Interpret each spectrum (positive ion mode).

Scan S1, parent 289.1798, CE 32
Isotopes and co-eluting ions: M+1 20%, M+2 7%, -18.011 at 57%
81.0341:42 <C5H5O+>
117.0702:23 <C9H9+>
129.0706:25 <C10H9+>
131.0862:20 <C10H11+>
145.0644:19 <C10H9O+>
155.0859:29 <C12H11+>
159.0807:24 <C11H11O+>
169.1011:30 <C13H13+>
201.0901:18
225.1645:25 <C17H21+ (CH2O2 + H2O lost)>
229.1594:30 <C16H21O+ (C2H4O2 lost)>
243.1747:41 <C17H23O+ (CH2O2 lost)>
271.1693:82 <C18H23O2+ (H2O lost)>
289.1796:100 <precursor>
Annotation: Ion formula C18H25O3+; adduct and structure open. Retention time: 673 s.

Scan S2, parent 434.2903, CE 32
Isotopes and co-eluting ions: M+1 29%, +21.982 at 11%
72.0806:3 <C4H10N+>
107.0731:5 <C7H9N+•>
162.1278:12 <C11H16N+>
165.0782:2
194.1186:3 <C11H16NO2+>
206.1172:3 <C12H16NO2+>
207.1255:8 <C12H17NO2+•>
208.1339:5 <C12H18NO2+>
233.1408:3
288.1961:9 <C18H26NO2+>
334.2012:27 <C19H28NO4+>
388.2831:2
416.2814:3 <C25H38NO4+ (H2O lost)>
434.2906:100 <precursor>
Annotation: Ion formula C25H40NO5+; adduct and structure open. Retention time: 684 s.

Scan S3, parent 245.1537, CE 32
119.0858:34 <C9H11+>
131.0865:35 <C10H11+>
133.1020:32 <C10H13+>
135.1170:27 <C10H15+>
143.0864:31 <C11H11+>
145.1014:28 <C11H13+>
147.0814:38 <C10H11O+ (C6H10O lost)>
147.1169:29 <C11H15+ (C5H6O2 lost)>
157.1010:29 <C12H13+ (C4H8O2 lost)>
161.0963:50 <C11H13O+ (C5H8O lost)>
171.1175:29 <C13H15+ (C3H6O2 lost)>
185.1321:33 <C14H17+ (C2H4O2 lost)>
227.1866:37
245.1503:100
Annotation: Ion formula C16H21O2+; adduct and structure open. Retention time: 678 s.

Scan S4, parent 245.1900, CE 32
105.0701:13 <C8H9+>
119.0858:14 <C9H11+>
131.0855:12 <C10H11+>
133.1014:9 <C10H13+>
143.0864:8 <C11H11+>
145.1016:12 <C11H13+>
147.0807:10 <C10H11O+ (C7H14 lost)>
157.1009:10 <C12H13+ (C5H12O lost)>
161.0970:12 <C11H13O+ (C6H12 lost)>
171.1166:8 <C13H15+ (C4H10O lost)>
175.1128:9 <C12H15O+ (C5H10 lost)>
201.1637:11 <C15H21+ (C2H4O lost)>
227.1799:20 <C17H23+ (H2O lost)>
245.1914:100 <precursor>
Annotation: Ion formula C17H25O+; adduct and structure open. Retention time: 682 s.

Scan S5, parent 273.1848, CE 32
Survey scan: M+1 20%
129.0701:6 <C10H9+>
131.0857:6 <C10H11+>
143.0858:8 <C11H11+>
145.0650:6 <C10H9O+>
145.1013:5 <C11H13+>
157.1012:10 <C12H13+>
171.1165:14 <C13H15+>
185.1329:7 <C14H17+ (C4H8O2 lost)>
189.0910:6 <C12H13O2+ (C6H12 lost)>
217.1216:5
227.1802:27 <C17H23+ (CH2O2 lost)>
245.1909:6 <C17H25O+ (CO lost)>
255.1744:11 <C18H23O+ (H2O lost)>
273.1848:100 <precursor>
Annotation: Ion formula C18H25O2+; adduct and structure open. Retention time: 675 s.

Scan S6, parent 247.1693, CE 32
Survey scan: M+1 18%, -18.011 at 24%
91.0544:7 <C7H7+>
105.0700:6 <C8H9+>
117.0700:24 <C9H9+>
119.0857:4 <C9H11+>
131.0858:33 <C10H11+>
145.1014:17 <C11H13+>
149.0599:6 <C9H9O2+ (C7H14 lost)>
159.1173:5 <C12H15+ (C4H8O2 lost)>
177.0914:7 <C11H13O2+ (C5H10 lost)>
187.1482:40 <C14H19+ (C2H4O2 lost)>
191.1071:6 <C12H15O2+ (C4H8 lost)>
201.1639:16 <C15H21+ (CH2O2 lost)>
229.1578:9
247.1692:100 <precursor>
Annotation: Ion formula C16H23O2+; adduct and structure open. Retention time: 682 s.

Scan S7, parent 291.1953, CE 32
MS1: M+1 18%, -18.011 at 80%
67.0547:13 <C5H7+>
93.0703:13 <C7H9+>
119.0858:19 <C9H11+>
129.0698:13 <C10H9+>
131.0862:19 <C10H11+>
133.1012:17 <C10H13+>
161.0974:14
171.1157:23
193.1232:21 <C12H17O2+ (C6H10O lost)>
227.1800:34 <C17H23+ (CH2O2 + H2O lost)>
245.1903:38 <C17H25O+ (CH2O2 lost)>
255.1752:13 <C18H23O+ (2 H2O lost)>
273.1847:65 <C18H25O2+ (H2O lost)>
291.1960:100 <precursor>
Annotation: Ion formula C18H27O3+; adduct and structure open. Retention time: 677 s.

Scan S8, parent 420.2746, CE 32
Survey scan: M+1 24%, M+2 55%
71.0857:1 <C5H11+>
99.0804:1 <C6H11O+>
129.0702:1 <C10H9+>
131.0863:1 <C10H11+>
162.1275:2 <C11H16N+>
176.1435:4 <C12H18N+>
206.1171:2 <C12H16NO2+>
208.1333:3 <C12H18NO2+>
222.1490:11 <C13H20NO2+>
260.1623:2
314.2478:1 <C21H32NO+>
374.2691:15 <C23H36NO3+ (CH2O2 lost)>
402.2668:2
420.2746:100 <precursor>
Annotation: C24H38NO5+; most likely C24H37NO5 as [M+H]+. No structure assigned. Retention time: 678 s.

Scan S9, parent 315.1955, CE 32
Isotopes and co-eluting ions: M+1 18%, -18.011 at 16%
69.0703:6 <C5H9+>
81.0702:5 <C6H9+>
143.0865:5 <C11H11+>
157.1023:6 <C12H13+>
167.0846:6
185.0963:14 <C13H13O+>
199.1122:6 <C14H15O+>
201.1271:9 <C14H17O+>
213.1281:10 <C15H17O+>
217.1220:6 <C14H17O2+ (C6H10O lost)>
231.1383:12 <C15H19O2+ (C5H8O lost)>
279.1750:11 <C20H23O+ (2 H2O lost)>
297.1851:31 <C20H25O2+ (H2O lost)>
315.1961:100 <precursor>
Annotation: Ion formula C20H27O3+; adduct and structure open. Retention time: 674 s.

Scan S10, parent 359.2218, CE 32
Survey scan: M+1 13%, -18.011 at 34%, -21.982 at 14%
81.0699:18 <C6H9+>
93.0702:15 <C7H9+>
117.0702:16 <C9H9+>
133.0652:14 <C9H9O+>
135.0810:14 <C9H11O+>
145.0645:14 <C10H9O+>
159.0815:14 <C11H11O+>
159.1178:20
183.1179:14 <C14H15+>
201.1280:19 <C14H17O+>
305.1899:14
323.2021:40 <C22H27O2+ (2 H2O lost)>
341.2115:100 <C22H29O3+ (H2O lost)>
359.2205:87 <precursor>
Annotation: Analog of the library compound (CCCCC=CC=CC1=C(C=CCCCCC(=O)O)CCC1=O); mass difference +42.0106, +C2H2O. Formula C22H30O4, [M+H]+. The scaffold is a hypothesis. Retention time: 674 s.

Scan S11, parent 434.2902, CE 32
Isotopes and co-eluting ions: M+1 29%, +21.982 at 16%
106.0648:2 <C7H8N+>
107.0729:5 <C7H9N+•>
162.1276:13 <C11H16N+>
165.0780:2
194.1177:3 <C11H16NO2+>
206.1179:3 <C12H16NO2+>
207.1254:8 <C12H17NO2+•>
208.1335:7 <C12H18NO2+>
233.1402:3
288.1950:10
334.2010:26 <C19H28NO4+>
388.2862:2 <C24H38NO3+ (CH2O2 lost)>
416.2800:3 <C25H38NO4+ (H2O lost)>
434.2902:100 <precursor>
Annotation: Ion formula C25H40NO5+; adduct and structure open. Retention time: 680 s.

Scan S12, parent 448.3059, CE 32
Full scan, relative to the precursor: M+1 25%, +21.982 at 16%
107.0727:3 <C7H9N+•>
114.1027:2
119.0725:4 <C8H9N+•>
165.0789:5 <C9H11NO2+•>
176.1434:6 <C12H18N+>
220.1342:2 <C13H18NO2+>
221.1415:4 <C13H19NO2+•>
222.1477:3
233.1398:2
302.2112:9 <C19H28NO2+>
348.2173:22 <C20H30NO4+>
402.3023:5
430.2984:4
448.3062:100 <precursor>
Annotation: Ion formula C26H42NO5+; adduct and structure open. Retention time: 684 s.

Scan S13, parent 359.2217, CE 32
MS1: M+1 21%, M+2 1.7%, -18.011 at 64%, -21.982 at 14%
81.0698:29 <C6H9+>
91.0544:16 <C7H7+>
93.0702:22 <C7H9+>
105.0701:16 <C8H9+>
107.0857:16 <C8H11+>
117.0697:19 <C9H9+>
129.0704:15 <C10H9+>
131.0857:16 <C10H11+>
135.0808:32 <C9H11O+>
227.0501:20
281.0983:20
323.2028:35
341.2120:45 <C22H29O3+ (H2O lost)>
359.2201:100 <precursor>
Annotation: Ion formula C22H31O4+; adduct and structure open. Retention time: 682 s.

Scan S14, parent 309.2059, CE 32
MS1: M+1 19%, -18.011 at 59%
81.0697:29 <C6H9+>
111.0808:30 <C7H11O+>
119.0852:53 <C9H11+>
131.0862:38 <C10H11+>
133.1021:45 <C10H13+>
147.0807:35 <C10H11O+>
147.1174:35 <C11H15+>
165.0923:29
217.1966:44
227.1794:57 <C17H23+ (CH6O4 lost)>
245.1897:100 <C17H25O+ (CH2O2 + H2O lost)>
273.1854:75 <C18H25O2+ (2 H2O lost)>
291.1951:57 <C18H27O3+ (H2O lost)>
309.2044:27 <precursor>
Annotation: Ion formula C18H29O4+; adduct and structure open. Retention time: 677 s.

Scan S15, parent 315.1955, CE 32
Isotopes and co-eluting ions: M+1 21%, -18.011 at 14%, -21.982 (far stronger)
69.0700:7 <C5H9+>
81.0703:5 <C6H9+>
131.0862:5 <C10H11+>
157.1006:6 <C12H13+>
171.1177:6 <C13H15+>
185.0970:13 <C13H13O+>
199.1132:6
201.1278:9 <C14H17O+>
213.1261:10
217.1218:7 <C14H17O2+ (C6H10O lost)>
231.1392:14 <C15H19O2+ (C5H8O lost)>
279.1743:13 <C20H23O+ (2 H2O lost)>
297.1851:33 <C20H25O2+ (H2O lost)>
315.1961:100 <precursor>
Annotation: Ion formula C20H27O3+; adduct and structure open. Retention time: 680 s.
Candidates for C20H28O4 [M+H-H2O]+, with the chance of each: PGB3 (LMFA03010141), CCC=CCC(O)C=CC1=C(CC=CCCCC(=O)O)C(=O)CC1 (15%); none of these (85%)

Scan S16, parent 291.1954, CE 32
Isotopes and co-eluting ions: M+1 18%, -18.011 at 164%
105.0701:15 <C8H9+>
119.0856:14 <C9H11+>
129.0700:14 <C10H9+>
131.0857:18 <C10H11+>
143.0856:14 <C11H11+>
147.0804:26 <C10H11O+>
157.1015:14 <C12H13+>
213.1644:23 <C16H21+ (C2H6O3 lost)>
231.1749:32 <C16H23O+ (C2H4O2 lost)>
245.1911:16 <C17H25O+ (CH2O2 lost)>
247.1687:16 <C16H23O2+ (C2H4O lost)>
255.1743:15 <C18H23O+ (2 H2O lost)>
273.1849:58 <C18H25O2+ (H2O lost)>
291.1957:100 <precursor>
Annotation: Ion formula C18H27O3+; adduct and structure open. Retention time: 681 s.

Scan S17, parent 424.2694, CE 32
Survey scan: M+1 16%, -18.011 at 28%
67.0545:17 <C5H7+>
70.0288:9 <C3H4NO+>
81.0699:23 <C6H9+>
95.0856:19 <C7H11+>
109.1015:7 <C8H13+>
112.0399:12 <C5H6NO2+>
116.0344:100 <C4H6NO3+>
132.0656:11 <C5H10NO3+>
158.0451:25 <C6H8NO4+>
265.2167:26 <C17H29O2+>
360.2531:11 <C22H34NO3+ (CH2O2 + H2O lost)>
378.2637:10 <C22H36NO4+ (CH2O2 lost)>
406.2660:13
424.2706:84 <precursor>
Annotation: Ion formula C23H38NO6+; adduct and structure open. Retention time: 681 s.

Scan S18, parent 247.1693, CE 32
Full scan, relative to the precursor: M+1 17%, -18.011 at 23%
91.0542:7 <C7H7+>
105.0698:7 <C8H9+>
117.0699:22 <C9H9+>
131.0856:32 <C10H11+>
145.1014:16 <C11H13+>
149.0601:5 <C9H9O2+ (C7H14 lost)>
159.1179:5 <C12H15+ (C4H8O2 lost)>
177.0913:7 <C11H13O2+ (C5H10 lost)>
187.1130:4
187.1480:34 <C14H19+ (C2H4O2 lost)>
191.1067:6 <C12H15O2+ (C4H8 lost)>
201.1650:13 <C15H21+ (CH2O2 lost)>
229.1594:7 <C16H21O+ (H2O lost)>
247.1694:100 <precursor>
Annotation: Ion formula C16H23O2+; adduct and structure open. Retention time: 685 s.

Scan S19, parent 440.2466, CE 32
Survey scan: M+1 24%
81.0702:9 <C6H9+>
93.0702:8 <C7H9+>
117.0704:10 <C9H9+>
131.0860:12 <C10H11+>
143.0860:7 <C11H11+>
148.0431:10 <C5H10NO2S+>
257.1900:8 <C18H25O+>
275.2020:15
283.2047:23
301.2162:100 <C20H29O2+>
319.2277:12 <C20H31O3+>
422.2393:14
423.2080:8
440.2506:44 <precursor>
Annotation: Ion formula C23H38NO5S+; adduct and structure open. Retention time: 684 s.

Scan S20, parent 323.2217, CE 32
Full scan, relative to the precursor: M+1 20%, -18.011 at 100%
55.0182:27 <C3H3O+>
55.0546:16 <C4H7+>
105.0701:15 <C8H9+>
125.0963:100 <C8H13O+>
129.0702:14 <C10H9+>
131.0860:15 <C10H11+>
133.0652:13 <C9H9O+>
143.0855:13 <C11H11+>
213.1647:13 <C16H21+>
245.1918:12
273.1848:23 <C18H25O2+ (CH6O2 lost)>
291.1957:29 <C18H27O3+ (CH4O lost)>
305.2113:25 <C19H29O3+ (H2O lost)>
323.2217:47 <precursor>
Annotation: Ion formula C19H31O4+; adduct and structure open. Retention time: 682 s.

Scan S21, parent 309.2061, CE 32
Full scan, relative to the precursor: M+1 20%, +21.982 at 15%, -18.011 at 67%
67.0544:33 <C5H7+>
81.0700:30 <C6H9+>
111.0806:33 <C7H11O+>
119.0857:57 <C9H11+>
131.0858:39 <C10H11+>
133.1015:48 <C10H13+>
147.0811:40 <C10H11O+>
147.1175:37 <C11H15+>
165.0918:31 <C10H13O2+>
217.1957:45 <C16H25+ (C2H4O4 lost)>
227.1797:58 <C17H23+ (CH6O4 lost)>
245.1903:100 <C17H25O+ (CH2O2 + H2O lost)>
273.1848:69 <C18H25O2+ (2 H2O lost)>
291.1952:57 <C18H27O3+ (H2O lost)>
Annotation: Ion formula C18H29O4+; adduct and structure open. Retention time: 674 s.

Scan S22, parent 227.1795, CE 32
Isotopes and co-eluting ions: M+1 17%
105.0702:2 <C8H9+>
128.0622:3
129.0701:11 <C10H9+ (C7H14 lost)>
131.0858:5 <C10H11+ (C7H12 lost)>
142.0779:2
143.0857:34 <C11H11+ (C6H12 lost)>
145.1013:4 <C11H13+ (C6H10 lost)>
157.1015:21 <C12H13+ (C5H10 lost)>
159.1173:1 <C12H15+ (C5H8 lost)>
170.1088:2
171.1169:27 <C13H15+ (C4H8 lost)>
185.1326:11 <C14H17+ (C3H6 lost)>
199.1482:2 <C15H19+ (C2H4 lost)>
227.1799:100 <precursor>
Annotation: Ion formula C17H23+; adduct and structure open. Retention time: 682 s.

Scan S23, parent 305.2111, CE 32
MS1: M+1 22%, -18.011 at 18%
123.0806:9 <C8H11O+>
129.0701:16 <C10H9+>
131.0858:11 <C10H11+>
143.0856:16 <C11H11+>
147.0813:13 <C10H11O+>
157.1013:12 <C12H13+>
161.0961:12 <C11H13O+>
189.0918:10 <C12H13O2+>
207.1015:11 <C12H15O3+ (C7H14 lost)>
213.1641:17 <C16H21+ (C3H8O3 lost)>
227.1800:13 <C17H23+ (C2H6O3 lost)>
245.1932:14
273.1848:26 <C18H25O2+ (CH4O lost)>
305.2129:100 <precursor>
Annotation: Ion formula C19H29O3+; adduct and structure open. Retention time: 682 s.

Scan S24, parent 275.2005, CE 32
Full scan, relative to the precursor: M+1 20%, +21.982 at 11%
91.0544:7 <C7H7+>
105.0700:9 <C8H9+>
117.0700:6 <C9H9+>
119.0857:8 <C9H11+>
131.0858:12 <C10H11+>
133.1014:8 <C10H13+>
145.1014:12 <C11H13+>
147.1171:8 <C11H15+>
159.1167:8 <C12H15+>
173.1325:7 <C13H17+>
187.1116:7 <C13H15O+ (C5H12O lost)>
215.1805:7 <C16H23+ (C2H4O2 lost)>
257.1898:13 <C18H25O+ (H2O lost)>
275.2006:100 <precursor>
Annotation: Ion formula C18H27O2+; adduct and structure open. Retention time: 677 s.

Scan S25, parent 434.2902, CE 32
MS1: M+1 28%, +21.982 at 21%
106.0650:2 <C7H8N+>
107.0732:4 <C7H9N+•>
162.1279:12 <C11H16N+>
165.0790:2
194.1178:3 <C11H16NO2+>
206.1176:4 <C12H16NO2+>
207.1253:8 <C12H17NO2+•>
208.1335:7 <C12H18NO2+>
233.1416:2
288.1962:9 <C18H26NO2+>
334.2013:27 <C19H28NO4+>
388.2877:3
416.2797:4 <C25H38NO4+ (H2O lost)>
434.2908:100 <precursor>
Annotation: Ion formula C25H40NO5+; adduct and structure open. Retention time: 676 s.

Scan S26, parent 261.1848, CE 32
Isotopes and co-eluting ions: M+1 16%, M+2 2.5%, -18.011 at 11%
91.0543:9 <C7H7+>
117.0700:12 <C9H9+>
119.0857:10 <C9H11+>
131.0859:43 <C10H11+>
133.1014:7 <C10H13+>
145.1014:46 <C11H13+>
159.1179:12 <C12H15+>
173.0969:6 <C12H13O+ (C5H12O lost)>
187.1495:10
191.1072:21 <C12H15O2+ (C5H10 lost)>
201.1653:7
215.1798:43 <C16H23+ (CH2O2 lost)>
243.1764:9
261.1867:100 <precursor>
Annotation: Ion formula C17H25O2+; adduct and structure open. Retention time: 677 s.

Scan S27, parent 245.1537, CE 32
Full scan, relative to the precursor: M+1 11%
91.0544:50 <C7H7+>
105.0700:48 <C8H9+>
119.0857:83 <C9H11+>
129.0700:50 <C10H9+>
131.0855:51 <C10H11+>
133.1011:63 <C10H13+>
143.0855:44 <C11H11+>
147.0803:100 <C10H11O+ (C6H10O lost)>
147.1166:46 <C11H15+ (C5H6O2 lost)>
161.0960:81 <C11H13O+ (C5H8O lost)>
171.1167:47 <C13H15+ (C3H6O2 lost)>
185.1323:51 <C14H17+ (C2H4O2 lost)>
217.1579:70 <C15H21O+ (CO lost)>
227.1821:73
Annotation: Ion formula C16H21O2+; adduct and structure open. Retention time: 674 s.

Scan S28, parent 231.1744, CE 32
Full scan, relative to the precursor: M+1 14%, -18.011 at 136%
105.0701:6 <C8H9+>
117.0700:7 <C9H9+>
119.0856:7 <C9H11+>
129.0701:7 <C10H9+>
131.0857:11 <C10H11+>
133.1013:9 <C10H13+ (C6H10O lost)>
147.0809:10 <C10H11O+ (C6H12 lost)>
157.1014:8 <C12H13+ (C4H10O lost)>
161.0967:5 <C11H13O+ (C5H10 lost)>
171.1168:9 <C13H15+ (C3H8O lost)>
187.1483:16 <C14H19+ (C2H4O lost)>
189.1645:7 <C14H21+ (C2H2O lost)>
213.1645:11 <C16H21+ (H2O lost)>
231.1756:100 <precursor>
Annotation: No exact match. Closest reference: 5-hydroxyculmorin, CC1(C)C(O)CCC2(C)C3C(O)CC2(C)C(O)C31 ([M+H-2H2O]+ 219.1743), shifted by +12.0000 (+C). That gives C16H23O+. Treat the relationship as a lead only. Retention time: 682 s.

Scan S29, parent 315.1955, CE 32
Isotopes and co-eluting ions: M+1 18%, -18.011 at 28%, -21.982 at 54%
69.0700:7 <C5H9+>
131.0853:6 <C10H11+>
143.0857:5 <C11H11+>
157.1010:7 <C12H13+>
171.1175:7 <C13H15+>
185.0969:12 <C13H13O+>
201.1286:8 <C14H17O+>
213.1276:9 <C15H17O+>
217.1224:6 <C14H17O2+ (C6H10O lost)>
231.1388:10 <C15H19O2+ (C5H8O lost)>
269.1923:8
279.1744:11 <C20H23O+ (2 H2O lost)>
297.1855:30 <C20H25O2+ (H2O lost)>
315.1963:100 <precursor>
Annotation: Ion formula C20H27O3+; adduct and structure open. Retention time: 685 s.

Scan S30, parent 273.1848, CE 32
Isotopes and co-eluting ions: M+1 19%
117.0701:8 <C9H9+>
129.0701:26 <C10H9+>
131.0855:9 <C10H11+>
143.0859:27 <C11H11+>
157.1015:26 <C12H13+>
171.1168:13 <C13H15+>
175.0762:9 <C11H11O2+ (C7H14 lost)>
185.0963:6 <C13H13O+ (C5H12O lost)>
189.0912:9 <C12H13O2+ (C6H12 lost)>
203.1083:7
213.1643:40 <C16H21+ (C2H4O2 lost)>
227.1799:16 <C17H23+ (CH2O2 lost)>
255.1746:10 <C18H23O+ (H2O lost)>
273.1850:100 <precursor>
Annotation: Ion formula C18H25O2+; adduct and structure open. Possibly formed in the source. Retention time: 684 s.

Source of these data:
Source: Homo sapiens
MS platform: Thermo Q Exactive HF-X Orbitrap
Sample metadata: clinical group: low semen quality; birth outcome: Live birth; material: seminal plasma; chromatography: Reversed phase; Acquity UPLC HSS T3 C18 (100 x 2.1mm, 1.8um); seminal quality: LSQ
Data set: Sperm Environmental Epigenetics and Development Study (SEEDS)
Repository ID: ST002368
